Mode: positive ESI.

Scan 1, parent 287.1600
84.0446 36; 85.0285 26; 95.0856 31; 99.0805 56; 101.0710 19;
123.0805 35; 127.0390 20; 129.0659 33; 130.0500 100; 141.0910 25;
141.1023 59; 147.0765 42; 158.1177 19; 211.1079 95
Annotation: Ion C13H23N2O5+, likely [M+H]+ of C13H22N2O5; structure open. Likely class: Carboxylic acids and derivatives. Estimated probability 0.92. Retention time: 59 s.
Peak formulas, by exact mass: 84.0446 = C4H6NO+ | 85.0285 = C4H5O2+ | 95.0856 = C7H11+ | 99.0805 = C6H11O+ | 101.0710 = C4H9N2O+ | 123.0805 = C8H11O+ | 127.0390 = C6H7O3+ | 129.0659 = C5H9N2O2+ | 130.0500 = C5H8NO3+ | 141.0910 = C8H13O2+ | 141.1023 = C7H13N2O+ | 147.0765 = C5H11N2O3+ | 158.1177 = C8H16NO2+ | 211.1079 = C10H15N2O3+ (loss of C3H8O2)

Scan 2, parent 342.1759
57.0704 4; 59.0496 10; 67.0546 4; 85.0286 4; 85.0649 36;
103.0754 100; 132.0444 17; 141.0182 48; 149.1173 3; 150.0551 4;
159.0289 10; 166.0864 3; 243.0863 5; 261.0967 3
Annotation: Ion C13H28NO9+, likely [M+NH4]+ of C13H24O9; structure open. Likely class: Organooxygen compounds. Estimated probability 0.98. Retention time: 63 s.
Peak formulas, by exact mass: 59.0496 = C3H7O+ | 67.0546 = C5H7+ | 85.0286 = C4H5O2+ | 85.0649 = C5H9O+ | 103.0754 = C5H11O2+ | 141.0182 = C6H5O4+ | 150.0551 = C8H8NO2+ | 159.0289 = C6H7O5+ | 243.0863 = C11H15O6+ (loss of C2H13NO3)

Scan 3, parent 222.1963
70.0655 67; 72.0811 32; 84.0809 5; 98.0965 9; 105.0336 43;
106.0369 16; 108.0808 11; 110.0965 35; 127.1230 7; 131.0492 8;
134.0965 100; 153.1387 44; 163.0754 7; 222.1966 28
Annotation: Ion formula C13H24N3+; adduct and structure open. Estimated probability 1.00. Retention time: 66 s.
Peak formulas, by exact mass: 70.0655 = C4H8N+ | 72.0811 = C4H10N+ | 84.0809 = C5H10N+ | 98.0965 = C6H12N+ | 108.0808 = C7H10N+ | 110.0965 = C7H12N+ | 127.1230 = C7H15N2+ (loss of C6H9N) | 134.0965 = C9H12N+ (loss of C4H12N2) | 153.1387 = C9H17N2+ (loss of C4H7N) | 222.1966 = C13H24N3+ (precursor)

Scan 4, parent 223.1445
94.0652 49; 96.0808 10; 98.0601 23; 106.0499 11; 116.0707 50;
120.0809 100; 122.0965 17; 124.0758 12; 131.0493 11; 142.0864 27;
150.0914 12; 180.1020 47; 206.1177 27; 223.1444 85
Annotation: Ion formula C12H19N2O2+; adduct and structure open. Estimated probability 0.91. Retention time: 82 s.
Peak formulas, by exact mass: 94.0652 = C6H8N+ | 96.0808 = C6H10N+ | 98.0601 = C5H8NO+ | 116.0707 = C5H10NO2+ | 120.0809 = C8H10N+ | 122.0965 = C8H12N+ | 124.0758 = C7H10NO+ (loss of C5H9NO) | 131.0493 = C9H7O+ (loss of C3H12N2O) | 142.0864 = C7H12NO2+ (loss of C5H7N) | 150.0914 = C9H12NO+ (loss of C3H7NO) | 180.1020 = C10H14NO2+ (loss of C2H5N) | 206.1177 = C12H16NO2+ (loss of NH3) | 223.1444 = C12H19N2O2+ (precursor)

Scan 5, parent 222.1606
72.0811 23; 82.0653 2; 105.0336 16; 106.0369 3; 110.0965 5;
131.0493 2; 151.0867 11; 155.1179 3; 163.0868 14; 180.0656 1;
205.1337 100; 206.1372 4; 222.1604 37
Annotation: Ion C12H20N3O+, likely [M+H]+ of C12H19N3O; structure open. Estimated probability 0.75. Retention time: 94 s.
Peak formulas, by exact mass: 72.0811 = C4H10N+ | 105.0336 = C7H5O+ | 110.0965 = C7H12N+ | 151.0867 = C8H11N2O+ (loss of C4H9N) | 163.0868 = C9H11N2O+ (loss of C3H9N) | 205.1337 = C12H17N2O+ (loss of NH3) | 222.1604 = C12H20N3O+ (precursor)

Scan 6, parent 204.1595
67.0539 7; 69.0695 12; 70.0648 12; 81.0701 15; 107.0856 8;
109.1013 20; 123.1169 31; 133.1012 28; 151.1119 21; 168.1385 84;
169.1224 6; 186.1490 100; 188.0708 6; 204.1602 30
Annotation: Ion C10H22NO3+, likely [M+H]+ of C10H21NO3; structure open. Estimated probability 0.98. Retention time: 96 s.
Ranked candidates for C10H21NO3 [M+H]+: NCC(O)CCCCCCCC(=O)O (in silico): 7% | something else: 93%
Peak formulas, by exact mass: 67.0539 = C5H7+ | 69.0695 = C5H9+ | 70.0648 = C4H8N+ | 81.0701 = C6H9+ | 107.0856 = C8H11+ (loss of C2H11NO3) | 109.1013 = C8H13+ (loss of C2H9NO3) | 123.1169 = C9H15+ (loss of CH7NO3) | 133.1012 = C10H13+ (loss of H9NO3) | 151.1119 = C10H15O+ (loss of 2 H2O + NH3) | 168.1385 = C10H18NO+ (loss of 2 H2O) | 169.1224 = C10H17O2+ (loss of H2O + NH3) | 186.1490 = C10H20NO2+ (loss of H2O) | 204.1602 = C10H22NO3+ (precursor)

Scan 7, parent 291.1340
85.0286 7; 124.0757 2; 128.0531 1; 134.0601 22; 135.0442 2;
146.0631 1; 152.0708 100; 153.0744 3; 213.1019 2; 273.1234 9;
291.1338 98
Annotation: Ion formula C15H19N2O4+; adduct and structure open. Estimated probability 0.93. Retention time: 102 s.
Ranked candidates for C15H15NO4 [M+NH4]+: Cc1ncc(COC(=O)c2ccccc2)c(CO)c1O: 30% | something else: 70%
Peak formulas, by exact mass: 85.0286 = C4H5O2+ | 134.0601 = C8H8NO+ | 152.0708 = C8H10NO2+ | 273.1234 = C15H17N2O3+ (loss of H2O) | 291.1338 = C15H19N2O4+ (precursor)

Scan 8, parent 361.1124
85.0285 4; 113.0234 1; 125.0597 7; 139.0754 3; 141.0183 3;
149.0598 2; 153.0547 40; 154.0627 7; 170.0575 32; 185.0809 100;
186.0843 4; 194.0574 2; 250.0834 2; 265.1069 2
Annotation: Ion C15H21O10+, likely [M+H]+ of C15H20O10; structure open. Estimated probability 0.97. Retention time: 106 s.
Peak formulas, by exact mass: 125.0597 = C7H9O2+ | 153.0547 = C8H9O3+ | 170.0575 = C8H10O4+• | 185.0809 = C9H13O4+

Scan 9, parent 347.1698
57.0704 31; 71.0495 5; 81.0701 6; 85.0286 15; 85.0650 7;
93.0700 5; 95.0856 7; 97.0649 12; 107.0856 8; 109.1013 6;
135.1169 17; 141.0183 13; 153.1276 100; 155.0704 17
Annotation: Ion formula C16H27O8+; adduct and structure open. Estimated probability 0.99. Retention time: 108 s.
Peak formulas, by exact mass: 57.0704 = C4H9+ | 71.0495 = C4H7O+ | 81.0701 = C6H9+ | 85.0286 = C4H5O2+ | 85.0650 = C5H9O+ | 93.0700 = C7H9+ | 95.0856 = C7H11+ | 97.0649 = C6H9O+ | 107.0856 = C8H11+ | 109.1013 = C8H13+ | 135.1169 = C10H15+ | 141.0183 = C6H5O4+ | 153.1276 = C10H17O+ | 155.0704 = C8H11O3+

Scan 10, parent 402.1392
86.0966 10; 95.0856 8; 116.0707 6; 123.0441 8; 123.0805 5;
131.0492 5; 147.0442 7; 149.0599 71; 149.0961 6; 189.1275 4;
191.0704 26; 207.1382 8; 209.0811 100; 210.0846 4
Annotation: Ion formula C17H24NO10+; adduct and structure open. Estimated probability 1.00. Retention time: 109 s.
Peak formulas, by exact mass: 95.0856 = C7H11+ | 123.0441 = C7H7O2+ | 123.0805 = C8H11O+ | 131.0492 = C9H7O+ | 147.0442 = C9H7O2+ | 149.0599 = C9H9O2+ | 149.0961 = C10H13O+ | 189.1275 = C13H17O+ | 191.0704 = C11H11O3+ | 207.1382 = C13H19O2+ | 209.0811 = C11H13O4+

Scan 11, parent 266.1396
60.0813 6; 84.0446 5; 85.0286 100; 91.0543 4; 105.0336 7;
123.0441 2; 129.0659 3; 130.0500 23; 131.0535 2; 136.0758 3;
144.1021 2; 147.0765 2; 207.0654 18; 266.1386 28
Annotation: Formula C14H20NO4, ion [M]+. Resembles Benzoyl-carnitine (C[N+](C)(C)CC(CC(=O)O)OC(=O)c1ccccc1) but not peak for peak; possibly an isomer. Retention time: 113 s.
Peak formulas, by exact mass: 60.0813 = C3H10N+ | 85.0286 = C4H5O2+ | 105.0336 = C7H5O+ | 123.0441 = C7H7O2+ | 144.1021 = C7H14NO2+ | 207.0654 = C11H11O4+ (loss of C3H9N) | 266.1386 = C14H20NO4+ (precursor)

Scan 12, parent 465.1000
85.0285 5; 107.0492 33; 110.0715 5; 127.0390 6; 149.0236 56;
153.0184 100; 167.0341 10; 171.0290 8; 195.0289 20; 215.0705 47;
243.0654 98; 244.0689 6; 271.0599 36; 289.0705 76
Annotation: Ion formula C21H21O12+; adduct and structure open. Estimated probability 1.00. Retention time: 113 s.
Peak formulas, by exact mass: 85.0285 = C4H5O2+ | 107.0492 = C7H7O+ | 127.0390 = C6H7O3+ | 149.0236 = C8H5O3+ | 153.0184 = C7H5O4+ | 167.0341 = C8H7O4+ | 171.0290 = C7H7O5+ | 195.0289 = C9H7O5+ | 215.0705 = C13H11O3+ | 243.0654 = C14H11O4+ | 271.0599 = C15H11O5+ | 289.0705 = C15H13O6+

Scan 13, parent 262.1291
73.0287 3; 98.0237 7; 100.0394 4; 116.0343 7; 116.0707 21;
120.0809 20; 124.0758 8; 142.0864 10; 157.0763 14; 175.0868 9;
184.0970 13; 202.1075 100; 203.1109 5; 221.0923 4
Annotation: Ion C11H20NO6+, likely [M+H]+ of C11H19NO6; structure open. Likely class: Carboxylic acids and derivatives. Estimated probability 0.98. Retention time: 114 s.
Ranked candidates for C11H19NO6 [M+H]+: CC(=O)OCC(C)(C)C(O)C(=O)NCCC(=O)O (in silico): 12% | CC(=O)OC(=O)CCNC(=O)C(O)C(C)(C)CO: 5% | something else: 83%
Peak formulas, by exact mass: 98.0237 = C4H4NO2+ | 100.0394 = C4H6NO2+ | 116.0343 = C4H6NO3+ | 116.0707 = C5H10NO2+ | 120.0809 = C8H10N+ | 124.0758 = C7H10NO+ | 142.0864 = C7H12NO2+ | 184.0970 = C9H14NO3+ (loss of C2H6O3) | 202.1075 = C9H16NO4+ (loss of C2H4O2)

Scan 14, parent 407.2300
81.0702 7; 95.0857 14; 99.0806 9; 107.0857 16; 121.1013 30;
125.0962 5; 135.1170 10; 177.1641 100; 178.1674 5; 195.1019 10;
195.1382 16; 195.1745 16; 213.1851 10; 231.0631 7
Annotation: Ion C19H35O9+, likely [M+H]+ of C19H34O9; structure open. Estimated probability 0.95. Retention time: 116 s.
Peak formulas, by exact mass: 81.0702 = C6H9+ | 95.0857 = C7H11+ | 99.0806 = C6H11O+ | 107.0857 = C8H11+ | 121.1013 = C9H13+ | 125.0962 = C8H13O+ | 135.1170 = C10H15+ | 177.1641 = C13H21+ | 195.1019 = C11H15O3+ | 195.1382 = C12H19O2+ | 195.1745 = C13H23O+ | 213.1851 = C13H25O2+

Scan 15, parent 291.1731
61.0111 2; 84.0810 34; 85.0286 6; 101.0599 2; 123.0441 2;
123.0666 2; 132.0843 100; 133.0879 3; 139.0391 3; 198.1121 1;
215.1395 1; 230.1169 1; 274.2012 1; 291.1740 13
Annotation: Ion C13H27N2O3S+, likely [M+H]+ of C13H26N2O3S; structure open. Estimated probability 0.99. Retention time: 116 s.
Peak formulas, by exact mass: 84.0810 = C5H10N+ | 85.0286 = C4H5O2+ | 132.0843 = C6H14NS+ | 291.1740 = C13H27N2O3S+ (precursor)

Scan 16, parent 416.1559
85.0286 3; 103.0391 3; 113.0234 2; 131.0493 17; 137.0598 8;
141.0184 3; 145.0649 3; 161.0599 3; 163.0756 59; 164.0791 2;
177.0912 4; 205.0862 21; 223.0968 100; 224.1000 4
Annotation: Ion C18H26NO10+, likely [M+NH4]+ of C18H22O10; structure open. Estimated probability 0.99. Retention time: 121 s.
Ranked candidates for C18H22O10 [M+NH4]+: COc1cc(CC2CCC(=O)O2)ccc1OC1OC(C(=O)O)C(O)C(O)C1O: 25% | COc1ccc(CC2CCC(=O)O2)cc1OC1OC(C(=O)O)C(O)C(O)C1O: 7% | something else: 68%
Peak formulas, by exact mass: 131.0493 = C9H7O+ | 137.0598 = C8H9O2+ | 163.0756 = C10H11O2+ | 205.0862 = C12H13O3+ | 223.0968 = C12H15O4+

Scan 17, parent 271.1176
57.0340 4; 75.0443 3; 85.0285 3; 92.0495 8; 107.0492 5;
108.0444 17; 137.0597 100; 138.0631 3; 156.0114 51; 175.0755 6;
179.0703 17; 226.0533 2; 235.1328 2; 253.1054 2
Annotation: Ion C13H19O6+, likely [M+H]+ of C13H18O6; structure open. Estimated probability 0.94. Retention time: 124 s.
Ranked candidates for C13H18O6 [M+H]+: COc1cc(CCC(=O)OCC(O)CO)ccc1O (in silico): 12% | COc1cc(CCC(=O)OC(CO)CO)ccc1O (in silico): 4% | something else: 84%
Peak formulas, by exact mass: 57.0340 = C3H5O+ | 107.0492 = C7H7O+ | 137.0597 = C8H9O2+ | 175.0755 = C11H11O2+ (loss of C2H8O4) | 179.0703 = C10H11O3+ (loss of C3H8O3)

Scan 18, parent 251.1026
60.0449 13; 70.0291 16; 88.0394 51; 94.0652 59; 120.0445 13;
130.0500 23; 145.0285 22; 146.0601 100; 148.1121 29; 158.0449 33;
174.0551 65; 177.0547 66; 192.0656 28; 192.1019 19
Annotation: C12H14N2O4, [M+H]+: Nc1ccccc1C(=O)CC(NC(C)=O)C(=O)O or an isomer (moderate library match). Retention time: 125 s.
Peak formulas, by exact mass: 60.0449 = C2H6NO+ | 70.0291 = C3H4NO+ | 88.0394 = C3H6NO2+ | 94.0652 = C6H8N+ | 120.0445 = C7H6NO+ | 130.0500 = C5H8NO3+ | 146.0601 = C9H8NO+ | 158.0449 = C6H8NO4+ (loss of C6H7N) | 174.0551 = C10H8NO2+ (loss of C2H7NO2) | 192.0656 = C10H10NO3+ (loss of C2H5NO)

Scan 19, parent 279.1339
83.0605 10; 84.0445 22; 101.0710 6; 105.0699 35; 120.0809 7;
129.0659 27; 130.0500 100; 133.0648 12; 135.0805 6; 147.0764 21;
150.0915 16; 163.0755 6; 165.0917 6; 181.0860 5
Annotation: Ion C14H19N2O4+, likely [M+H]+ of C14H18N2O4; structure open. Estimated probability 0.97. Retention time: 126 s.
Peak formulas, by exact mass: 83.0605 = C4H7N2+ | 84.0445 = C4H6NO+ | 101.0710 = C4H9N2O+ | 105.0699 = C8H9+ | 120.0809 = C8H10N+ | 129.0659 = C5H9N2O2+ | 130.0500 = C5H8NO3+ | 133.0648 = C9H9O+ | 135.0805 = C9H11O+ | 147.0764 = C5H11N2O3+ | 150.0915 = C9H12NO+ | 163.0755 = C10H11O2+ | 165.0917 = C10H13O2+ | 181.0860 = C10H13O3+ (loss of C4H6N2O)

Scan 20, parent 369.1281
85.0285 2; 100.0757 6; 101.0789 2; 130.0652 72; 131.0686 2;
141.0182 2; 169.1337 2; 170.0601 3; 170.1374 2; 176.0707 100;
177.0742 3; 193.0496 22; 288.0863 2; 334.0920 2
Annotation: Ion C16H21N2O8+, likely [M+NH4]+ of C16H17NO8; structure open. Estimated probability 0.97. Retention time: 127 s.
Ranked candidates for C16H17NO8 [M+NH4]+: O=C(O)Cc1cn(C2OC(C(=O)O)C(O)C(O)C2O)c2ccccc12 (in silico): 13% | Indolylacetylglucuronide, O=C(Cc1c[nH]c2ccccc12)OC1OC(C(=O)O)C(O)C(O)C1O: 5% | something else: 82%
Peak formulas, by exact mass: 100.0757 = C5H10NO+ | 130.0652 = C9H8N+ | 176.0707 = C10H10NO2+ | 193.0496 = C10H9O4+

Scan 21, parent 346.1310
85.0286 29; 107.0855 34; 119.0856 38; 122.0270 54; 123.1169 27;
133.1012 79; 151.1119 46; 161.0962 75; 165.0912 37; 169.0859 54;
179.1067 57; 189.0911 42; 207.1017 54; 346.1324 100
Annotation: Ion formula C15H24NO6S+; adduct and structure open. Estimated probability 0.99. Retention time: 135 s.
Peak formulas, by exact mass: 85.0286 = C4H5O2+ | 107.0855 = C8H11+ | 119.0856 = C9H11+ | 122.0270 = C3H8NO2S+ | 123.1169 = C9H15+ | 133.1012 = C10H13+ | 151.1119 = C10H15O+ | 161.0962 = C11H13O+ | 165.0912 = C10H13O2+ | 169.0859 = C9H13O3+ | 179.1067 = C11H15O2+ | 189.0911 = C12H13O2+ | 207.1017 = C12H15O3+ | 346.1324 = C15H24NO6S+ (precursor)

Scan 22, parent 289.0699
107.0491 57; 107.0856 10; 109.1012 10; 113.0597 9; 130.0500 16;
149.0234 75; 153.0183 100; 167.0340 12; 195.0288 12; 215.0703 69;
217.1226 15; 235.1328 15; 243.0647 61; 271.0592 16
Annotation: Tentative: Dihydrokaempferol (C15H12O6, [M+H]+), Oc1cc(O)cc2c1C(=O)C(O)C(c1ccc(O)cc1)O2, or a close isomer. Retention time: 135 s.
Peak formulas, by exact mass: 107.0491 = C7H7O+ | 149.0234 = C8H5O3+ | 153.0183 = C7H5O4+ | 167.0340 = C8H7O4+ | 195.0288 = C9H7O5+ (loss of C6H6O) | 215.0703 = C13H11O3+ (loss of C2H2O3) | 243.0647 = C14H11O4+ (loss of CH2O2) | 271.0592 = C15H11O5+ (loss of H2O)

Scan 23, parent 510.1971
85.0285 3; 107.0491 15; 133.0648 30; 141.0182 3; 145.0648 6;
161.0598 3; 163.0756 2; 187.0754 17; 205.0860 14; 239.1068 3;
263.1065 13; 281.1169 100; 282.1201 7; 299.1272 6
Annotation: Ion C24H32NO11+, likely [M+NH4]+ of C24H28O11; structure open. Likely class: Lignan glycosides. Estimated probability 0.98. Retention time: 137 s.
Peak formulas, by exact mass: 107.0491 = C7H7O+ | 133.0648 = C9H9O+ | 145.0648 = C10H9O+ | 187.0754 = C12H11O2+ | 205.0860 = C12H13O3+ | 263.1065 = C18H15O2+ | 281.1169 = C18H17O3+ | 299.1272 = C18H19O4+

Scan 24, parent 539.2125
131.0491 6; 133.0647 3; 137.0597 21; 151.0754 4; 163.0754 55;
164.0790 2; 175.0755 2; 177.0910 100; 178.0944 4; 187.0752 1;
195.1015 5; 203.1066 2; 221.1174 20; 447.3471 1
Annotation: Ion formula C26H35O12+; adduct and structure open. Estimated probability 0.99. Retention time: 139 s.
Peak formulas, by exact mass: 131.0491 = C9H7O+ | 137.0597 = C8H9O2+ | 163.0754 = C10H11O2+ | 177.0910 = C11H13O2+ | 195.1015 = C11H15O3+ | 221.1174 = C13H17O3+

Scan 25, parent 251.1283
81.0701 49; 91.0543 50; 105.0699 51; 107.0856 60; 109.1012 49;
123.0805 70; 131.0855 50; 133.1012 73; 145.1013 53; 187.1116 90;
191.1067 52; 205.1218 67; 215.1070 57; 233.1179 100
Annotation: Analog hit: Dihydroartemisinin | CC1CCC2C(C)C(O)OC3OC4(C)CCC1C32OO4 | [M+H-H2O]+ | delta -16.0313 | -CH4. 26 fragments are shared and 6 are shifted. That gives C14H19O4+. The formula is firmer than the structure. Retention time: 139 s.
Peak formulas, by exact mass: 81.0701 = C6H9+ | 91.0543 = C7H7+ | 105.0699 = C8H9+ | 107.0856 = C8H11+ | 123.0805 = C8H11O+ | 131.0855 = C10H11+ | 133.1012 = C10H13+ | 145.1013 = C11H13+ | 187.1116 = C13H15O+ (loss of CH2O2 + H2O) | 191.1067 = C12H15O2+ (loss of C2H4O2) | 205.1218 = C13H17O2+ (loss of CH2O2) | 215.1070 = C14H15O2+ (loss of 2 H2O) | 233.1179 = C14H17O3+ (loss of H2O)

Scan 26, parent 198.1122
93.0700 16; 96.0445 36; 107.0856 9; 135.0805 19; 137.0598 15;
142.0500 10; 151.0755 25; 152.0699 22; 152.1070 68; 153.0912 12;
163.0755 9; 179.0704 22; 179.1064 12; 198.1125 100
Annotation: Ion formula C10H16NO3+; adduct and structure open. Estimated probability 1.00. Retention time: 143 s.
Peak formulas, by exact mass: 93.0700 = C7H9+ | 96.0445 = C5H6NO+ | 107.0856 = C8H11+ (loss of C2H5NO3) | 135.0805 = C9H11O+ (loss of CH5NO2) | 137.0598 = C8H9O2+ (loss of C2H7NO) | 142.0500 = C6H8NO3+ (loss of C4H8) | 151.0755 = C9H11O2+ (loss of CH5NO) | 152.0699 = C8H10NO2+ (loss of C2H6O) | 152.1070 = C9H14NO+ (loss of CH2O2) | 153.0912 = C9H13O2+ (loss of CH3NO) | 163.0755 = C10H11O2+ (loss of H2O + NH3) | 198.1125 = C10H16NO3+ (precursor)

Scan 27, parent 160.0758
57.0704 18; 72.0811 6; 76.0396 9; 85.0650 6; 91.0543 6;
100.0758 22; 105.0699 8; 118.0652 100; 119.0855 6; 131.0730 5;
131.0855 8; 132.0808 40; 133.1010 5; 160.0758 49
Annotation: Ion formula C10H10NO+; adduct and structure open. Likely class: Indoles and derivatives. May be an in-source fragment. Estimated probability 1.00. Retention time: 144 s.
Peak formulas, by exact mass: 91.0543 = C7H7+ (loss of C3H3NO) | 105.0699 = C8H9+ (loss of C2HNO) | 118.0652 = C8H8N+ (loss of C2H2O) | 132.0808 = C9H10N+ (loss of CO) | 160.0758 = C10H10NO+ (precursor)

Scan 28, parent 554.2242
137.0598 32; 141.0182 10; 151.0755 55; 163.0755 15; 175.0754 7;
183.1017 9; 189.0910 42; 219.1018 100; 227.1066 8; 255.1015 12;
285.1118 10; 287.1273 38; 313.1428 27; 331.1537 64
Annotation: Ion C26H36NO12+, likely [M+NH4]+ of C26H32O12; structure open. Likely class: 2-arylbenzofuran flavonoids. Estimated probability 1.00. Retention time: 147 s.
Peak formulas, by exact mass: 137.0598 = C8H9O2+ | 141.0182 = C6H5O4+ | 151.0755 = C9H11O2+ | 163.0755 = C10H11O2+ | 175.0754 = C11H11O2+ | 183.1017 = C10H15O3+ | 189.0910 = C12H13O2+ | 219.1018 = C13H15O3+ | 227.1066 = C15H15O2+ | 255.1015 = C16H15O3+ | 285.1118 = C17H17O4+ | 287.1273 = C17H19O4+ | 313.1428 = C19H21O4+ | 331.1537 = C19H23O5+

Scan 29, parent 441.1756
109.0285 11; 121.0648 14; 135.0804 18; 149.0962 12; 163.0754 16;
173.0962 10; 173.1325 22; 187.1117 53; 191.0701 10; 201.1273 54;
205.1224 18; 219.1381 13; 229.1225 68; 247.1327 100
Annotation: Ion C21H29O10+, likely [M+H]+ of C21H28O10; structure open. Estimated probability 0.98. Retention time: 149 s.
Peak formulas, by exact mass: 109.0285 = C6H5O2+ | 121.0648 = C8H9O+ | 135.0804 = C9H11O+ | 149.0962 = C10H13O+ | 163.0754 = C10H11O2+ | 173.0962 = C12H13O+ | 173.1325 = C13H17+ | 187.1117 = C13H15O+ | 191.0701 = C11H11O3+ | 201.1273 = C14H17O+ | 205.1224 = C13H17O2+ | 219.1381 = C14H19O2+ | 229.1225 = C15H17O2+ | 247.1327 = C15H19O3+

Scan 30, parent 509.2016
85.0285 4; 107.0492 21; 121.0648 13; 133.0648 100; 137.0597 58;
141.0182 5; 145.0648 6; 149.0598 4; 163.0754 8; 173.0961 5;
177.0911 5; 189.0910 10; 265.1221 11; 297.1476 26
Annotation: Ion C25H33O11+, likely [M+H]+ of C25H32O11; structure open. Estimated probability 0.96. Retention time: 151 s.
Peak formulas, by exact mass: 85.0285 = C4H5O2+ | 107.0492 = C7H7O+ | 121.0648 = C8H9O+ | 133.0648 = C9H9O+ | 137.0597 = C8H9O2+ | 141.0182 = C6H5O4+ | 145.0648 = C10H9O+ | 163.0754 = C10H11O2+ | 173.0961 = C12H13O+ | 177.0911 = C11H13O2+ | 189.0910 = C12H13O2+ | 265.1221 = C18H17O2+ | 297.1476 = C19H21O3+

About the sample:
Sample origin: Homo sapiens
MS platform: Q Exactive
Study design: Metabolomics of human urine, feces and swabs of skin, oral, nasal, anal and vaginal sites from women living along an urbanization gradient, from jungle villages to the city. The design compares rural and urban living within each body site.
Sample metadata: clinical group: healthy; material: urine; method: C18 positive ESI, Q Exactive; extract: methanol
Dataset: Amerindians UrbanizationGradient
